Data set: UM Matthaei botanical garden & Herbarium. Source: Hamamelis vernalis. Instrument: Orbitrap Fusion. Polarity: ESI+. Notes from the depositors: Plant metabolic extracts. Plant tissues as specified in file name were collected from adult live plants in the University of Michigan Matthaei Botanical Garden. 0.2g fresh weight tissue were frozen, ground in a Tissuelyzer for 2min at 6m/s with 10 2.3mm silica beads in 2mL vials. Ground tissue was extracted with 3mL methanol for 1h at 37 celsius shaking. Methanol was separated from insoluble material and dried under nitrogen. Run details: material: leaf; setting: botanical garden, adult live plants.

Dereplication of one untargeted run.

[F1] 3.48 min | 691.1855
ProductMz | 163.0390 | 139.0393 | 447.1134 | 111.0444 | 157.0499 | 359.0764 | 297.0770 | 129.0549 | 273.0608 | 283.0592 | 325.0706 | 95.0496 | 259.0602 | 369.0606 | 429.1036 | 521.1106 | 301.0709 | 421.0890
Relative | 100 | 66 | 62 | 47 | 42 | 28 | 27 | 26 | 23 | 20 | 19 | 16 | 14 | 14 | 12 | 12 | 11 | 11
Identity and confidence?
Ion C32H35O17+, likely [M+H]+ of C32H34O17; structure open.
Assigned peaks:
  95.0496 C6H7O+
  111.0444 C6H7O2+
  129.0549 C6H9O3+
  139.0393 C7H7O3+
  157.0499 C7H9O4+
  163.0390 C9H7O3+
  259.0602 C14H11O5+
  273.0608 C11H13O8+
  297.0770 C17H13O5+
  301.0709 C16H13O6+
  325.0706 C18H13O6+
  359.0764 C18H15O8+
  369.0606 C19H13O8+
  429.1036 C18H21O12+
  447.1134 C18H23O13+
Ranked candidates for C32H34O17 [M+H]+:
  0.12 O=C(C=Cc1ccc(O)c(O)c1)OC1CC(O)(C(=O)OC2(C(=O)O)CC(O)C(O)C(OC(=O)C=Cc3ccc(O)c(O)c3)C2)CC(O)C1O
  0.88 none of these

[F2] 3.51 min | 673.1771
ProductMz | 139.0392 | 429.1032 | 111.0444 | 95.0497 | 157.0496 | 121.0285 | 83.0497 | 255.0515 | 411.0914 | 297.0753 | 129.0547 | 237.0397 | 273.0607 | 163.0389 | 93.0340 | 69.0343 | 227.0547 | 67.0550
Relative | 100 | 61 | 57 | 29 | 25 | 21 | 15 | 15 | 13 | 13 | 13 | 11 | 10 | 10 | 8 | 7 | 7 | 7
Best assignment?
Ion C32H33O16+, likely [M+H]+ of C32H32O16; structure open.
Assigned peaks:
  67.0550 C5H7+
  69.0343 C4H5O+
  83.0497 C5H7O+
  93.0340 C6H5O+
  95.0497 C6H7O+
  111.0444 C6H7O2+
  121.0285 C7H5O2+
  129.0547 C6H9O3+
  139.0392 C7H7O3+
  157.0496 C7H9O4+
  163.0389 C9H7O3+
  227.0547 C10H11O6+
  237.0397 C11H9O6+
  255.0515 C11H11O7+
  273.0607 C11H13O8+
  297.0753 C17H13O5+
  429.1032 C18H21O12+

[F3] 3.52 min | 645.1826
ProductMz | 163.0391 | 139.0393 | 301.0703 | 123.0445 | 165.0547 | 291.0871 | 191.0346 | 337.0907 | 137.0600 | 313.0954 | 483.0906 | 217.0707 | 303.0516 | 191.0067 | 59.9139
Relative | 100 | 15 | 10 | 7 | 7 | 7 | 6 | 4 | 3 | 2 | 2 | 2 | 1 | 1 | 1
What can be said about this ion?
The ion is C31H33O15+.
Assigned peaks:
  123.0445 C7H7O2+
  139.0393 C7H7O3+
  163.0391 C9H7O3+
  165.0547 C9H9O3+
  191.0346 C10H7O4+
  291.0871 C15H15O6+
  301.0703 C16H13O6+

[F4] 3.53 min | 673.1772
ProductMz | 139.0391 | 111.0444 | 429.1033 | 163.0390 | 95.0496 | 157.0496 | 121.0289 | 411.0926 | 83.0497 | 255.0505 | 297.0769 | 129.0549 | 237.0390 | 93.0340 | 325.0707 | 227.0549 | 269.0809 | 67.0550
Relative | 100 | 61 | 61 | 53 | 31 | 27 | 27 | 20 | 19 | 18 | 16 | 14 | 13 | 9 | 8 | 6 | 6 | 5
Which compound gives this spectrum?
Ion C32H33O16+, likely [M+H]+ of C32H32O16; structure open.
Assigned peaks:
  67.0550 C5H7+
  83.0497 C5H7O+
  93.0340 C6H5O+
  95.0496 C6H7O+
  111.0444 C6H7O2+
  121.0289 C7H5O2+
  129.0549 C6H9O3+
  139.0391 C7H7O3+
  157.0496 C7H9O4+
  163.0390 C9H7O3+
  227.0549 C10H11O6+
  237.0390 C11H9O6+
  255.0505 C11H11O7+
  269.0809 C16H13O4+
  297.0769 C17H13O5+
  325.0707 C18H13O6+
  411.0926 C18H19O11+
  429.1033 C18H21O12+

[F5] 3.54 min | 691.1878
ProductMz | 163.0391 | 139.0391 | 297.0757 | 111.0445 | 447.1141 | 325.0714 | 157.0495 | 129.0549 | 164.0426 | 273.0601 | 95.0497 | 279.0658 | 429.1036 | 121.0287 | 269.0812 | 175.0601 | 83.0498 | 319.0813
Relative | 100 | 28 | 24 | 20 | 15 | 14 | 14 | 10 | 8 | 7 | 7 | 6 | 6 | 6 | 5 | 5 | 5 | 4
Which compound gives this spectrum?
Ion C32H35O17+, likely [M+H]+ of C32H34O17; structure open.
Assigned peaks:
  83.0498 C5H7O+
  95.0497 C6H7O+
  111.0445 C6H7O2+
  121.0287 C7H5O2+
  129.0549 C6H9O3+
  139.0391 C7H7O3+
  157.0495 C7H9O4+
  163.0391 C9H7O3+
  175.0601 C7H11O5+
  269.0812 C16H13O4+
  273.0601 C11H13O8+
  279.0658 C17H11O4+
  297.0757 C17H13O5+
  319.0813 C16H15O7+
  325.0714 C18H13O6+
  429.1036 C18H21O12+
  447.1141 C18H23O13+

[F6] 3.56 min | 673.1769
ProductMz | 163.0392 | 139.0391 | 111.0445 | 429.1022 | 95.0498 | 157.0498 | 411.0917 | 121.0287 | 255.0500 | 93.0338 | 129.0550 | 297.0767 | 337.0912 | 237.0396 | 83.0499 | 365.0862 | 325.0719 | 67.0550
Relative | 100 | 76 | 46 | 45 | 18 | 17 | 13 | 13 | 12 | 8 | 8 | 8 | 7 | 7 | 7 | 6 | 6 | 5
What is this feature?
Ion C32H33O16+, likely [M+H]+ of C32H32O16; structure open.
Assigned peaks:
  67.0550 C5H7+
  83.0499 C5H7O+
  93.0338 C6H5O+
  95.0498 C6H7O+
  111.0445 C6H7O2+
  121.0287 C7H5O2+
  129.0550 C6H9O3+
  139.0391 C7H7O3+
  157.0498 C7H9O4+
  163.0392 C9H7O3+
  237.0396 C11H9O6+
  255.0500 C11H11O7+
  297.0767 C17H13O5+
  325.0719 C18H13O6+
  365.0862 C17H17O9+
  411.0917 C18H19O11+
  429.1022 C18H21O12+

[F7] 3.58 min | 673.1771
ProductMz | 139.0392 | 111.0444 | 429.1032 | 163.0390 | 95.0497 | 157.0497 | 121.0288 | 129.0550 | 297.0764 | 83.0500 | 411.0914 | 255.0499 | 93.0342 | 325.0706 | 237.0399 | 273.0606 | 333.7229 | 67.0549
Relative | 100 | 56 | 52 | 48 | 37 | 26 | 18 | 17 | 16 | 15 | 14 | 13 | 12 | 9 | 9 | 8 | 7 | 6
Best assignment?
Ion C32H33O16+, likely [M+H]+ of C32H32O16; structure open.
Assigned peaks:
  67.0549 C5H7+
  83.0500 C5H7O+
  93.0342 C6H5O+
  95.0497 C6H7O+
  111.0444 C6H7O2+
  121.0288 C7H5O2+
  129.0550 C6H9O3+
  139.0392 C7H7O3+
  157.0497 C7H9O4+
  163.0390 C9H7O3+
  237.0399 C11H9O6+
  255.0499 C11H11O7+
  273.0606 C11H13O8+
  297.0764 C17H13O5+
  325.0706 C18H13O6+
  429.1032 C18H21O12+

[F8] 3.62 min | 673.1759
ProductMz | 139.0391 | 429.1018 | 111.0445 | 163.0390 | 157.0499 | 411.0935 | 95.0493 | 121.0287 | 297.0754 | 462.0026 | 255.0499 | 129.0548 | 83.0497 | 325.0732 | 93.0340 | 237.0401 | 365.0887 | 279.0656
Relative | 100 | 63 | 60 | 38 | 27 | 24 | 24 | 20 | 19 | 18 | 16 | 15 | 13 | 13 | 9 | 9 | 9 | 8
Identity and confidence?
Ion C32H33O16+, likely [M+H]+ of C32H32O16; structure open.
Assigned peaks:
  83.0497 C5H7O+
  93.0340 C6H5O+
  95.0493 C6H7O+
  111.0445 C6H7O2+
  121.0287 C7H5O2+
  129.0548 C6H9O3+
  139.0391 C7H7O3+
  157.0499 C7H9O4+
  163.0390 C9H7O3+
  237.0401 C11H9O6+
  255.0499 C11H11O7+
  279.0656 C17H11O4+
  297.0754 C17H13O5+
  325.0732 C18H13O6+
  365.0887 C17H17O9+
  411.0935 C18H19O11+

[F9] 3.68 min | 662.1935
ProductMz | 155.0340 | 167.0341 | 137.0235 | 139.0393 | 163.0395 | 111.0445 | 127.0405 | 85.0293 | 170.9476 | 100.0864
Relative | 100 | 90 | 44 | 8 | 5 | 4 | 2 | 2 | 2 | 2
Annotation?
Ion C27H36NO18+, likely [M+NH4]+ of C27H32O18; structure open.
Assigned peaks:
  111.0445 C6H7O2+
  137.0235 C7H5O3+
  139.0393 C7H7O3+
  155.0340 C7H7O4+
  163.0395 C9H7O3+
  167.0341 C8H7O4+

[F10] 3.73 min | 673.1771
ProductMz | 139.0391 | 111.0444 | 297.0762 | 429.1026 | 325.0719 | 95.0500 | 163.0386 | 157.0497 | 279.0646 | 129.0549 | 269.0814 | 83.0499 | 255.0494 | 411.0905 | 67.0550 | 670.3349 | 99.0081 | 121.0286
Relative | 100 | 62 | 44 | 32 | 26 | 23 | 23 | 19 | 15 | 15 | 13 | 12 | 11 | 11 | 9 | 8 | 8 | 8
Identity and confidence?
Ion C32H33O16+, likely [M+H]+ of C32H32O16; structure open.
Assigned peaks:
  67.0550 C5H7+
  83.0499 C5H7O+
  95.0500 C6H7O+
  99.0081 C4H3O3+
  111.0444 C6H7O2+
  121.0286 C7H5O2+
  129.0549 C6H9O3+
  139.0391 C7H7O3+
  157.0497 C7H9O4+
  163.0386 C9H7O3+
  269.0814 C16H13O4+
  297.0762 C17H13O5+
  325.0719 C18H13O6+
  429.1026 C18H21O12+

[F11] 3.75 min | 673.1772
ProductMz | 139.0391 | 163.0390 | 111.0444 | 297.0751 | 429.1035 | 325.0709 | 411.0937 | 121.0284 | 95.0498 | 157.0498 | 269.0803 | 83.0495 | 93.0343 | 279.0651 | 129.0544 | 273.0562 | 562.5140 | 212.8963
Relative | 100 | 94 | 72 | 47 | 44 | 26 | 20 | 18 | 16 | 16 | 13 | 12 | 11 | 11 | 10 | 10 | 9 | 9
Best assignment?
Ion C32H33O16+, likely [M+H]+ of C32H32O16; structure open.
Assigned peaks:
  83.0495 C5H7O+
  93.0343 C6H5O+
  95.0498 C6H7O+
  111.0444 C6H7O2+
  121.0284 C7H5O2+
  129.0544 C6H9O3+
  139.0391 C7H7O3+
  157.0498 C7H9O4+
  163.0390 C9H7O3+
  279.0651 C17H11O4+
  325.0709 C18H13O6+
  411.0937 C18H19O11+
  429.1035 C18H21O12+

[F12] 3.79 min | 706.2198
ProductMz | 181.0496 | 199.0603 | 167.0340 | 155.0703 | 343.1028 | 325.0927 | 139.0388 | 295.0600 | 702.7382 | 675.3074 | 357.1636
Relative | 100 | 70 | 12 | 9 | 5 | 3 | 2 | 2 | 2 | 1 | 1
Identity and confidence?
Ion C29H40NO19+, likely [M+NH4]+ of C29H36O19; structure open. Likely class: Tannins.
Assigned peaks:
  155.0703 C8H11O3+
  167.0340 C8H7O4+
  181.0496 C9H9O4+
  199.0603 C9H11O5+
  343.1028 C15H19O9+

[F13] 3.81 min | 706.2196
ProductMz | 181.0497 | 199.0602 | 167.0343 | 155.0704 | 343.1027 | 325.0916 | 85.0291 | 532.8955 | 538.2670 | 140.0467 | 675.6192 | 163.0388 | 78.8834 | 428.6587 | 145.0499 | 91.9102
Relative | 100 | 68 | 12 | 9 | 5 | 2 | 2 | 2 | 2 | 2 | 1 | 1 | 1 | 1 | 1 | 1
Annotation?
Ion C29H40NO19+, likely [M+NH4]+ of C29H36O19; structure open. Likely class: Tannins.
Assigned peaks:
  155.0704 C8H11O3+
  167.0343 C8H7O4+
  181.0497 C9H9O4+
  199.0602 C9H11O5+
  343.1027 C15H19O9+

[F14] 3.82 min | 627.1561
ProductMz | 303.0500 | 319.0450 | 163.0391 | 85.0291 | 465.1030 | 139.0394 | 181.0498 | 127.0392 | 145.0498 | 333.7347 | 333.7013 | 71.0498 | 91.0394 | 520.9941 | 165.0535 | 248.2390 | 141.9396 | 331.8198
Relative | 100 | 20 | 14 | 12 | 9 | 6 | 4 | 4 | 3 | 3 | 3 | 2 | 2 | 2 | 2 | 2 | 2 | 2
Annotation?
Ion C27H31O17+, likely [M+H]+ of C27H30O17; structure open. Likely class: Flavonoids.
Assigned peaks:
  85.0291 C4H5O2+
  139.0394 C7H7O3+
  163.0391 C9H7O3+
  303.0500 C15H11O7+
  319.0450 C15H11O8+
  465.1030 C21H21O12+

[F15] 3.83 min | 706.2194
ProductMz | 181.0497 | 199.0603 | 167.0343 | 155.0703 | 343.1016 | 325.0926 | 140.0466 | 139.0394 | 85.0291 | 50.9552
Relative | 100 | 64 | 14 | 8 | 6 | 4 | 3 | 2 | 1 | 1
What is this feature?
Ion C29H40NO19+, likely [M+NH4]+ of C29H36O19; structure open. Likely class: Tannins.
Assigned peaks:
  155.0703 C8H11O3+
  167.0343 C8H7O4+
  181.0497 C9H9O4+
  199.0603 C9H11O5+
  325.0926 C15H17O8+

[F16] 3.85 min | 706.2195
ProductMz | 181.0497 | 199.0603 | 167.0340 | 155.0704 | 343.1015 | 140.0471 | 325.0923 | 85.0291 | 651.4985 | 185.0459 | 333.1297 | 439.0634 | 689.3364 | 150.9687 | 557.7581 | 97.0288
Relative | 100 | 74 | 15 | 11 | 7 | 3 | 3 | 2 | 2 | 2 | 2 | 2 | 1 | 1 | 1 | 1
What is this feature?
Ion C29H40NO19+, likely [M+NH4]+ of C29H36O19; structure open. Likely class: Tannins.
Assigned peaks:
  155.0704 C8H11O3+
  167.0340 C8H7O4+
  181.0497 C9H9O4+
  199.0603 C9H11O5+

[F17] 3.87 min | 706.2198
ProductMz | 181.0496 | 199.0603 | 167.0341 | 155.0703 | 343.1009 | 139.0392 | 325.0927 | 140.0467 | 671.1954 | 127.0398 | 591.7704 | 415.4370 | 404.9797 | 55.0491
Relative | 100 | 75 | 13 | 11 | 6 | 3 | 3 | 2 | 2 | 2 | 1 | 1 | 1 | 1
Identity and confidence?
Ion C29H40NO19+, likely [M+NH4]+ of C29H36O19; structure open. Likely class: Tannins.
Assigned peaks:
  155.0703 C8H11O3+
  167.0341 C8H7O4+
  181.0496 C9H9O4+
  199.0603 C9H11O5+

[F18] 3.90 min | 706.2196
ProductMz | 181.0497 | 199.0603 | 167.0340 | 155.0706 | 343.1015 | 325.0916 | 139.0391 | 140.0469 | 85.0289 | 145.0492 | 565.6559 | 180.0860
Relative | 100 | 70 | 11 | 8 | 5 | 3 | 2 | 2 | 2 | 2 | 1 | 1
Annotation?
Ion C29H40NO19+, likely [M+NH4]+ of C29H36O19; structure open. Likely class: Tannins.
Assigned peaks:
  155.0706 C8H11O3+
  167.0340 C8H7O4+
  181.0497 C9H9O4+
  199.0603 C9H11O5+

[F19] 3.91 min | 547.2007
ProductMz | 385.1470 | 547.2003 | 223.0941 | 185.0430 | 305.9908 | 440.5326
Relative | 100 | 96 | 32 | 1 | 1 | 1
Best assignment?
Ion C22H36NaO14+, likely [M+Na]+ of C22H36O14; structure open.
Assigned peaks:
  223.0941 C10H16NaO4+
  385.1470 C16H26NaO9+
  547.2003 C22H36NaO14+ (precursor)

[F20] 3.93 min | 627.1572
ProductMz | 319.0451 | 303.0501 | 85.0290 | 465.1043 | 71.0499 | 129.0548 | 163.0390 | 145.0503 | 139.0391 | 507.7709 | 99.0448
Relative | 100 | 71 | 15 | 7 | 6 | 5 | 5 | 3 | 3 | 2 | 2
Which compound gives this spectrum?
Ion C27H31O17+, likely [M+H]+ of C27H30O17; structure open. Likely class: Flavonoids.
Assigned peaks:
  71.0499 C4H7O+
  85.0290 C4H5O2+
  129.0548 C6H9O3+
  163.0390 C9H7O3+
  303.0501 C15H11O7+
  319.0451 C15H11O8+
  465.1043 C21H21O12+

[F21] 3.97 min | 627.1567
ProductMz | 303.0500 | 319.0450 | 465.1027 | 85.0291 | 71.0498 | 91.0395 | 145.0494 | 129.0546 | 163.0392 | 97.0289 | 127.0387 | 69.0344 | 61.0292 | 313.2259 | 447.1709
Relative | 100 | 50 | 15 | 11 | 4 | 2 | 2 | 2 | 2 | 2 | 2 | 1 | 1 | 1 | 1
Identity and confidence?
Ion C27H31O17+, likely [M+H]+ of C27H30O17; structure open. Likely class: Flavonoids.
Assigned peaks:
  85.0291 C4H5O2+
  303.0500 C15H11O7+
  319.0450 C15H11O8+
  465.1027 C21H21O12+

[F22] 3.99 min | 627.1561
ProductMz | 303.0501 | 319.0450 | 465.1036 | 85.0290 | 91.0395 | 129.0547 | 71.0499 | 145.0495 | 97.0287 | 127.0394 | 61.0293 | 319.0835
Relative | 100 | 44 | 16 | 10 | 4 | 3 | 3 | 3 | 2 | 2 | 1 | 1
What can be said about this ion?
Ion C27H31O17+, likely [M+H]+ of C27H30O17; structure open. Likely class: Flavonoids.
Assigned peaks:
  85.0290 C4H5O2+
  303.0501 C15H11O7+
  319.0450 C15H11O8+
  465.1036 C21H21O12+

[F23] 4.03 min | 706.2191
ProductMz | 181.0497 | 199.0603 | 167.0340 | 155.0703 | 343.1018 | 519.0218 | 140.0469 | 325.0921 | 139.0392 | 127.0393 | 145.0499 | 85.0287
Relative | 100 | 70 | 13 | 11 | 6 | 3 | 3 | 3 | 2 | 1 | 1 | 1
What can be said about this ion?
Ion C29H40NO19+, likely [M+NH4]+ of C29H36O19; structure open. Likely class: Tannins.
Assigned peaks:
  155.0703 C8H11O3+
  167.0340 C8H7O4+
  181.0497 C9H9O4+
  199.0603 C9H11O5+
  343.1018 C15H19O9+

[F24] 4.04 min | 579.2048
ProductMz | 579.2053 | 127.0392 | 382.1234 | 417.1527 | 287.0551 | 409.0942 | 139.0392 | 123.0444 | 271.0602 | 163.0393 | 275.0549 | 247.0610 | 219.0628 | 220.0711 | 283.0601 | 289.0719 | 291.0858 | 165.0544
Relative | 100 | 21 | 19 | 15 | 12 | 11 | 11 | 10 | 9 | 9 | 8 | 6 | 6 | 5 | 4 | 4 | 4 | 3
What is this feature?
Ion C26H36NaO13+, likely [M+Na]+ of C26H36O13; structure open. Likely class: Lignan glycosides.
Assigned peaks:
  123.0444 C7H7O2+
  127.0392 C6H7O3+
  139.0392 C7H7O3+
  163.0393 C9H7O3+
  165.0544 C9H9O3+
  219.0628 C10H12NaO4+
  220.0711 C10H13NaO4+•
  247.0610 C13H11O5+
  271.0602 C15H11O5+
  275.0549 C14H11O6+
  283.0601 C16H11O5+
  287.0551 C15H11O6+
  289.0719 C15H13O6+
  291.0858 C13H16NaO6+
  382.1234 C16H23NaO9+•
  417.1527 C20H26NaO8+
  579.2053 C26H36NaO13+ (precursor)

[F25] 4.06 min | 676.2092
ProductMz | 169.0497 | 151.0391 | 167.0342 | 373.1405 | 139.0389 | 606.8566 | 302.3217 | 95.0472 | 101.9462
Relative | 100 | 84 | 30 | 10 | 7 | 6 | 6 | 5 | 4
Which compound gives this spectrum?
Ion C28H38NO18+, likely [M+NH4]+ of C28H34O18; structure open.
Assigned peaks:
  139.0389 C7H7O3+
  151.0391 C8H7O3+
  167.0342 C8H7O4+
  169.0497 C8H9O4+

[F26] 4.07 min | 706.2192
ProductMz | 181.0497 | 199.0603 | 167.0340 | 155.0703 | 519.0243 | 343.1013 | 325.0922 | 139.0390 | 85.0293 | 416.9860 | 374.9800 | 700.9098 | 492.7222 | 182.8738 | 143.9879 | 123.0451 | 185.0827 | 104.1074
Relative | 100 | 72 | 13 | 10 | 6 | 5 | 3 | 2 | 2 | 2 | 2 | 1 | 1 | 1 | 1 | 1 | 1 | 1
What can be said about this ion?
Ion C29H40NO19+, likely [M+NH4]+ of C29H36O19; structure open. Likely class: Tannins.
Assigned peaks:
  155.0703 C8H11O3+
  167.0340 C8H7O4+
  181.0497 C9H9O4+
  199.0603 C9H11O5+

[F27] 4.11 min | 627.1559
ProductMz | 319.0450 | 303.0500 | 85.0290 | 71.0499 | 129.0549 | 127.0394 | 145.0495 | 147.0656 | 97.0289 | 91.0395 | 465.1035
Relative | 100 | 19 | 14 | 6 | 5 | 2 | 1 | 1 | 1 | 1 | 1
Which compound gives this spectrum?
The ion is C27H31O17+. Likely class: Flavonoids.
Assigned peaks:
  71.0499 C4H7O+
  85.0290 C4H5O2+
  129.0549 C6H9O3+
  303.0500 C15H11O7+
  319.0450 C15H11O8+

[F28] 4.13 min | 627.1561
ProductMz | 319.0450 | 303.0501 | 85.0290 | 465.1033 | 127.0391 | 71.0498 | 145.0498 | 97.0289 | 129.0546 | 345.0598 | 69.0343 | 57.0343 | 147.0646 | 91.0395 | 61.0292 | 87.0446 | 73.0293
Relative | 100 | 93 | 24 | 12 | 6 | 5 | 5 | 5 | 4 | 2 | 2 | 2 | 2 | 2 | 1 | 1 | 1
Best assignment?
Ion C27H31O17+, likely [M+H]+ of C27H30O17; structure open. Likely class: Flavonoids.
Assigned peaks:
  71.0498 C4H7O+
  85.0290 C4H5O2+
  97.0289 C5H5O2+
  127.0391 C6H7O3+
  129.0546 C6H9O3+
  145.0498 C6H9O4+
  303.0501 C15H11O7+
  319.0450 C15H11O8+
  465.1033 C21H21O12+

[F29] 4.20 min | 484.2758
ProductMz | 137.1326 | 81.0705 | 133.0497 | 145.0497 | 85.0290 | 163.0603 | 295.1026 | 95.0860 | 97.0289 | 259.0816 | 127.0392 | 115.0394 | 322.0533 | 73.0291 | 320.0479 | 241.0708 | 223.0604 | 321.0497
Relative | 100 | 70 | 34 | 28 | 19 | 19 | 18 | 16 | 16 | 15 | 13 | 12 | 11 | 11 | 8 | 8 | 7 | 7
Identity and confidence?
Ion C21H42NO11+, likely [M+NH4]+ of C21H38O11; structure open.
Assigned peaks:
  73.0291 C3H5O2+
  81.0705 C6H9+
  85.0290 C4H5O2+
  95.0860 C7H11+
  97.0289 C5H5O2+
  115.0394 C5H7O3+
  127.0392 C6H7O3+
  133.0497 C5H9O4+
  137.1326 C10H17+
  145.0497 C6H9O4+
  163.0603 C6H11O5+
  223.0604 C11H11O5+
  241.0708 C11H13O6+
  259.0816 C11H15O7+
  295.1026 C11H19O9+
